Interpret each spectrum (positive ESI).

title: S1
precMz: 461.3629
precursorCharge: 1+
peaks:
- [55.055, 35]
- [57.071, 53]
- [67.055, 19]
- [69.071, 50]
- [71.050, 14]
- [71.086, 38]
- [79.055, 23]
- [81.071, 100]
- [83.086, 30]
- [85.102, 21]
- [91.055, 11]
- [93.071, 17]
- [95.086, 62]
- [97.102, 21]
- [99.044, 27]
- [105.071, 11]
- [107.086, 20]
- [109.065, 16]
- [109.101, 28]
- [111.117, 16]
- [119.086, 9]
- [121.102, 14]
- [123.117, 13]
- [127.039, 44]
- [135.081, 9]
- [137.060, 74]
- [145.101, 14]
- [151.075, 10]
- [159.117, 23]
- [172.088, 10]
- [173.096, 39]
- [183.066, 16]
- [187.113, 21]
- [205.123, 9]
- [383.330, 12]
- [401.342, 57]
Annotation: The ion is C29H49O4+. Energy setting: 27.5.
Peaks: 55.055 C4H7+; 57.071 C4H9+; 67.055 C5H7+; 69.071 C5H9+; 71.050 C4H7O+; 71.086 C5H11+; 79.055 C6H7+; 81.071 C6H9+; 83.086 C6H11+; 85.102 C6H13+; 91.055 C7H7+; 93.071 C7H9+; 95.086 C7H11+; 97.102 C7H13+; 99.044 C5H7O2+; 105.071 C8H9+; 107.086 C8H11+; 109.065 C7H9O+; 109.101 C8H13+; 111.117 C8H15+; 119.086 C9H11+; 121.102 C9H13+; 123.117 C9H15+; 127.039 C6H7O3+; 135.081 C9H11O+; 137.060 C8H9O2+; 145.101 C11H13+; 151.075 C9H11O2+; 159.117 C12H15+; 172.088 C12H12O+•; 173.096 C12H13O+; 183.066 C9H11O4+; 187.113 C13H15O+; 205.123 C13H17O2+; 383.330 C27H43O+ (C2H6O3 lost); 401.342 C27H45O2+ (C2H4O2 lost)

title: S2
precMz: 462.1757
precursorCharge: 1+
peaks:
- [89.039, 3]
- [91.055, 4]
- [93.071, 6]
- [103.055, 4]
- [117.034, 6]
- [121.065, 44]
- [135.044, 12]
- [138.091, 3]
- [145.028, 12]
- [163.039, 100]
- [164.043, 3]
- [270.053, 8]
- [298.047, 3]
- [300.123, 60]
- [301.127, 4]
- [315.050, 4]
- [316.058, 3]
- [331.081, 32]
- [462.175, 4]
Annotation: C23H28NO9+; most likely C23H27NO9 as [M+H]+. No structure assigned. Class: Organooxygen compounds. Energy setting: 27.5.
Peaks: 93.071 C7H9+; 103.055 C8H7+; 117.034 C8H5O+; 121.065 C8H9O+; 135.044 C8H7O2+; 145.028 C9H5O2+; 163.039 C9H7O3+; 300.123 C17H18NO4+; 331.081 C17H15O7+; 462.175 C23H28NO9+ precursor
Chance of each structure for C23H27NO9 [M+H]+: O=C(C=Cc1ccc(O)c(O)c1)NCCc1ccc(OC2OC(CO)C(O)C(O)C2O)cc1 (in silico) (0.09); O=C(C=Cc1ccc(O)c(OC2OC(CO)C(O)C(O)C2O)c1)NCCc1ccc(O)cc1 (in silico) (0.08); none of these (0.83)

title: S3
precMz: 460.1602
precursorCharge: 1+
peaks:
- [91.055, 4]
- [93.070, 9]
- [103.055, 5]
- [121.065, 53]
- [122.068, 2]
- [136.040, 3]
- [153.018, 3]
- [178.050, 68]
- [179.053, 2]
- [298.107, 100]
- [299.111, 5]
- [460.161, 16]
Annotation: Tentative composition C23H26NO9+. Energy setting: 27.5.
Peaks: 91.055 C7H7+; 93.070 C7H9+; 103.055 C8H7+; 121.065 C8H9O+; 178.050 C9H8NO3+; 298.107 C17H16NO4+; 460.161 C23H26NO9+ precursor

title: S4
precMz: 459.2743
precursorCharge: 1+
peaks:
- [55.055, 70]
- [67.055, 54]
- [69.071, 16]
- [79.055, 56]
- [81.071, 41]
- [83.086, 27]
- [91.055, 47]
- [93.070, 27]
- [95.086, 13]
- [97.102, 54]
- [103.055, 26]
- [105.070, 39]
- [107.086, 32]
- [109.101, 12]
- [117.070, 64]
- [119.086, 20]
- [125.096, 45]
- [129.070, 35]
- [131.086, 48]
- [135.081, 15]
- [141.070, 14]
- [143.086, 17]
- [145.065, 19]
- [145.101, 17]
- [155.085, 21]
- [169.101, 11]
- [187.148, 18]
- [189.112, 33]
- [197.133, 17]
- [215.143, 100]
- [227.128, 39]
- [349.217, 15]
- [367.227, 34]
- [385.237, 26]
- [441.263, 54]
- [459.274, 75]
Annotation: The ion is C27H39O6+. Energy setting: 27.5.
Peaks: 55.055 C4H7+; 67.055 C5H7+; 69.071 C5H9+; 79.055 C6H7+; 81.071 C6H9+; 83.086 C6H11+; 91.055 C7H7+; 93.070 C7H9+; 95.086 C7H11+; 97.102 C7H13+; 103.055 C8H7+; 105.070 C8H9+; 107.086 C8H11+; 109.101 C8H13+; 117.070 C9H9+; 119.086 C9H11+; 125.096 C8H13O+; 129.070 C10H9+; 131.086 C10H11+; 135.081 C9H11O+; 141.070 C11H9+; 143.086 C11H11+; 145.065 C10H9O+; 145.101 C11H13+; 155.085 C12H11+; 169.101 C13H13+; 187.148 C14H19+; 189.112 C9H17O4+; 197.133 C15H17+; 215.143 C15H19O+; 227.128 C12H19O4+; 349.217 C24H29O2+; 367.227 C24H31O3+ (C3H8O3 lost); 385.237 C24H33O4+ (C3H6O2 lost); 441.263 C27H37O5+ (H2O lost); 459.274 C27H39O6+ precursor

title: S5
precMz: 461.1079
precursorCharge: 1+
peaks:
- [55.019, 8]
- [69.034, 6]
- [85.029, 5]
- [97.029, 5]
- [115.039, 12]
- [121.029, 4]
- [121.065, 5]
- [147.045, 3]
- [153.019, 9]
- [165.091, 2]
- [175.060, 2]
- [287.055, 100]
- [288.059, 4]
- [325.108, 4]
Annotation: The ion is C22H21O11+. Class: Flavonoids. Energy setting: 27.5.
Peaks: 55.019 C3H3O+; 69.034 C4H5O+; 85.029 C4H5O2+; 97.029 C5H5O2+; 115.039 C5H7O3+; 121.029 C7H5O2+; 121.065 C8H9O+; 153.019 C7H5O4+; 287.055 C15H11O6+

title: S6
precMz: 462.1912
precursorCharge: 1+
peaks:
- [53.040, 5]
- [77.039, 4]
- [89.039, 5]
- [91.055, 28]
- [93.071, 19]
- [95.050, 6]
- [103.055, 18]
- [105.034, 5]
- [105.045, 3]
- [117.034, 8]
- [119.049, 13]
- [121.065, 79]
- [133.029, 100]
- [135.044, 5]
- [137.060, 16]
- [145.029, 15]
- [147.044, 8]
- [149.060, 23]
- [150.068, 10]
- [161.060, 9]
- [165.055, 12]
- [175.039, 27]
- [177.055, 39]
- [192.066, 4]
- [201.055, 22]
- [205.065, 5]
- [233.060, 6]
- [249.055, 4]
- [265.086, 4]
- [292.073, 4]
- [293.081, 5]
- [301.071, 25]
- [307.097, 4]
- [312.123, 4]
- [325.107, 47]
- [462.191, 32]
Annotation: The ion is C27H28NO6+. Energy setting: 27.5.
Peaks: 53.040 C4H5+; 89.039 C7H5+; 91.055 C7H7+; 93.071 C7H9+; 95.050 C6H7O+; 103.055 C8H7+; 105.034 C7H5O+; 117.034 C8H5O+; 119.049 C8H7O+; 121.065 C8H9O+; 133.029 C8H5O2+; 135.044 C8H7O2+; 137.060 C8H9O2+; 145.029 C9H5O2+; 147.044 C9H7O2+; 149.060 C9H9O2+; 150.068 C9H10O2+•; 161.060 C10H9O2+; 165.055 C9H9O3+; 175.039 C10H7O3+; 177.055 C10H9O3+; 201.055 C12H9O3+; 205.065 C15H9O+; 233.060 C16H9O2+; 249.055 C16H9O3+; 293.081 C18H13O4+; 301.071 C16H13O6+; 325.107 C19H17O5+; 462.191 C27H28NO6+ precursor

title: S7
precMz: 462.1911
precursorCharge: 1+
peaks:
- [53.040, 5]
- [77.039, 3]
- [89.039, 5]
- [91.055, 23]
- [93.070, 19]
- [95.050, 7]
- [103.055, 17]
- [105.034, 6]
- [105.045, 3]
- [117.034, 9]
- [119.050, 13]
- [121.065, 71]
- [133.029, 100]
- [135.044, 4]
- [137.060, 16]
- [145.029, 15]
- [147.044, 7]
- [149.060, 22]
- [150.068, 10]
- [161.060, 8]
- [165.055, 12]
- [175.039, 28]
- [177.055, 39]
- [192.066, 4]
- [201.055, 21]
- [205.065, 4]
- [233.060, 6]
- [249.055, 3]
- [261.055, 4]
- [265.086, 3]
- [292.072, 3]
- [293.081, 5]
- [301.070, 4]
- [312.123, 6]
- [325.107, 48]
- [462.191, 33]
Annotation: The ion is C27H28NO6+. Energy setting: 27.5.
Peaks: 53.040 C4H5+; 89.039 C7H5+; 91.055 C7H7+; 93.070 C7H9+; 95.050 C6H7O+; 103.055 C8H7+; 105.034 C7H5O+; 117.034 C8H5O+; 119.050 C8H7O+; 121.065 C8H9O+; 133.029 C8H5O2+; 137.060 C8H9O2+; 145.029 C9H5O2+; 147.044 C9H7O2+; 149.060 C9H9O2+; 150.068 C9H10O2+•; 161.060 C10H9O2+; 165.055 C9H9O3+; 175.039 C10H7O3+; 177.055 C10H9O3+; 201.055 C12H9O3+; 205.065 C15H9O+; 233.060 C16H9O2+; 293.081 C18H13O4+; 301.070 C16H13O6+; 312.123 C18H18NO4+; 325.107 C19H17O5+; 462.191 C27H28NO6+ precursor

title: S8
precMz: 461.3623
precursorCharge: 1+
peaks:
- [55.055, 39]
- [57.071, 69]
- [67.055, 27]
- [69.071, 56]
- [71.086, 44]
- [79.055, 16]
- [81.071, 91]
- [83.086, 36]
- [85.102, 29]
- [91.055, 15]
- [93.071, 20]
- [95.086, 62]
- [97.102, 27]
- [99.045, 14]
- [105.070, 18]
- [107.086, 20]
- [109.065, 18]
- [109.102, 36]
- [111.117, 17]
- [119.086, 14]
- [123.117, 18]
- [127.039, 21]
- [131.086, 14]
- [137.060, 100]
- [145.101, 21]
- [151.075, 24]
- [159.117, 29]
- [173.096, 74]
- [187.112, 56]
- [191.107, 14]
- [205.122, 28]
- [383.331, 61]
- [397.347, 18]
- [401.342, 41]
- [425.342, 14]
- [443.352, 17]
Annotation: The ion is C29H49O4+. Energy setting: 27.5.
Peaks: 55.055 C4H7+; 57.071 C4H9+; 67.055 C5H7+; 69.071 C5H9+; 71.086 C5H11+; 79.055 C6H7+; 81.071 C6H9+; 83.086 C6H11+; 85.102 C6H13+; 91.055 C7H7+; 93.071 C7H9+; 95.086 C7H11+; 97.102 C7H13+; 99.045 C5H7O2+; 105.070 C8H9+; 107.086 C8H11+; 109.065 C7H9O+; 109.102 C8H13+; 111.117 C8H15+; 119.086 C9H11+; 123.117 C9H15+; 127.039 C6H7O3+; 131.086 C10H11+; 137.060 C8H9O2+; 145.101 C11H13+; 151.075 C9H11O2+; 159.117 C12H15+; 173.096 C12H13O+; 187.112 C13H15O+; 191.107 C12H15O2+; 205.122 C13H17O2+; 383.331 C27H43O+ (C2H6O3 lost); 397.347 C28H45O+ (CH2O2 + H2O lost); 401.342 C27H45O2+ (C2H4O2 lost); 425.342 C29H45O2+ (2 H2O lost); 443.352 C29H47O3+ (H2O lost)

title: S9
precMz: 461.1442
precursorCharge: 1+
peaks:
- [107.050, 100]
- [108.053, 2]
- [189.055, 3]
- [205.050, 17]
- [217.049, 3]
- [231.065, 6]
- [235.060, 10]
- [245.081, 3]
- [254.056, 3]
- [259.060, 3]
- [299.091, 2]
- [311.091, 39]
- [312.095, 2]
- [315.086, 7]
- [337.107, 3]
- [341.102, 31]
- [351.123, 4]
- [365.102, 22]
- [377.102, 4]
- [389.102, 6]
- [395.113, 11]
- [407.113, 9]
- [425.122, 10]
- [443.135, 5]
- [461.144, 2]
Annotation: C23H25O10+; most likely C23H24O10 as [M+H]+. No structure assigned. Energy setting: 27.5.
Peaks: 107.050 C7H7O+; 205.050 C11H9O4+; 231.065 C13H11O4+; 235.060 C12H11O5+; 311.091 C18H15O5+; 315.086 C17H15O6+; 341.102 C19H17O6+; 365.102 C21H17O6+ (C2H8O4 lost); 377.102 C22H17O6+ (CH8O4 lost); 389.102 C23H17O6+ (H8O4 lost); 395.113 C22H19O7+ (CH6O3 lost); 407.113 C23H19O7+ (3 H2O lost); 443.135 C23H23O9+ (H2O lost); 461.144 C23H25O10+ precursor

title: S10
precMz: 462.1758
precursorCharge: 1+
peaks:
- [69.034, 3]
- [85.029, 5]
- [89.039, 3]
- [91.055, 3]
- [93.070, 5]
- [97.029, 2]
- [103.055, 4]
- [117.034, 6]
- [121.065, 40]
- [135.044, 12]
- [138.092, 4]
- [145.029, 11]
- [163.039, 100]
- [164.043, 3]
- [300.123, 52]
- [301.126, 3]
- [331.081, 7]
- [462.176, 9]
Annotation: C23H28NO9+; most likely C23H27NO9 as [M+H]+. No structure assigned. Energy setting: 27.5.
Peaks: 85.029 C4H5O2+; 93.070 C7H9+; 103.055 C8H7+; 117.034 C8H5O+; 121.065 C8H9O+; 135.044 C8H7O2+; 138.092 C8H12NO+; 145.029 C9H5O2+; 163.039 C9H7O3+; 300.123 C17H18NO4+; 331.081 C17H15O7+; 462.176 C23H28NO9+ precursor
Chance of each structure for C23H27NO9 [M+H]+: O=C(C=Cc1ccc(O)c(O)c1)NCCc1ccc(OC2OC(CO)C(O)C(O)C2O)cc1 (in silico) (0.09); O=C(C=Cc1ccc(O)c(OC2OC(CO)C(O)C(O)C2O)c1)NCCc1ccc(O)cc1 (in silico) (0.08); none of these (0.83)

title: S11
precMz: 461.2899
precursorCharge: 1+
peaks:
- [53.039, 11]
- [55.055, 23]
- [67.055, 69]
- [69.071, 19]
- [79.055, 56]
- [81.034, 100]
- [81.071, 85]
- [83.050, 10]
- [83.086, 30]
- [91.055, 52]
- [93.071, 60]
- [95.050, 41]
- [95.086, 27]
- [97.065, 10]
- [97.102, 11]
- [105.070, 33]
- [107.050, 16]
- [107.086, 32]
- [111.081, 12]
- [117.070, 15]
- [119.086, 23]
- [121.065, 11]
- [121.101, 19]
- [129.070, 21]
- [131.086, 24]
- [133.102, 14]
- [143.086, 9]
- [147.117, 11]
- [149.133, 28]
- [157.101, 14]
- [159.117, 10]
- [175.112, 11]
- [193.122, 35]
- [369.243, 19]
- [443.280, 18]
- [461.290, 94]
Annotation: The ion is C27H41O6+. Energy setting: 27.5.
Peaks: 53.039 C4H5+; 55.055 C4H7+; 67.055 C5H7+; 69.071 C5H9+; 79.055 C6H7+; 81.034 C5H5O+; 81.071 C6H9+; 83.050 C5H7O+; 83.086 C6H11+; 91.055 C7H7+; 93.071 C7H9+; 95.050 C6H7O+; 95.086 C7H11+; 97.065 C6H9O+; 97.102 C7H13+; 105.070 C8H9+; 107.050 C7H7O+; 107.086 C8H11+; 111.081 C7H11O+; 117.070 C9H9+; 119.086 C9H11+; 121.065 C8H9O+; 121.101 C9H13+; 129.070 C10H9+; 131.086 C10H11+; 133.102 C10H13+; 143.086 C11H11+; 147.117 C11H15+; 149.133 C11H17+; 157.101 C12H13+; 159.117 C12H15+; 175.112 C12H15O+; 193.122 C12H17O2+; 369.243 C24H33O3+ (C3H8O3 lost); 443.280 C27H39O5+ (H2O lost); 461.290 C27H41O6+ precursor

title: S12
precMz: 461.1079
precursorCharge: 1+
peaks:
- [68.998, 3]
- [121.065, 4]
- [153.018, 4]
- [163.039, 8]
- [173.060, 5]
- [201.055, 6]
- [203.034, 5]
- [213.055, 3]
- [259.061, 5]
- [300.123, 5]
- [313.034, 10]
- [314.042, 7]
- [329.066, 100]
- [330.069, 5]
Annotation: The ion is C22H21O11+. Energy setting: 27.5.
Peaks: 163.039 C9H7O3+; 173.060 C11H9O2+; 201.055 C12H9O3+; 203.034 C11H7O4+; 259.061 C14H11O5+; 313.034 C16H9O7+; 329.066 C17H13O7+

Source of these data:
Species named by the depositors: Persicaria chinensis
Instrument: Q Exactive
Study: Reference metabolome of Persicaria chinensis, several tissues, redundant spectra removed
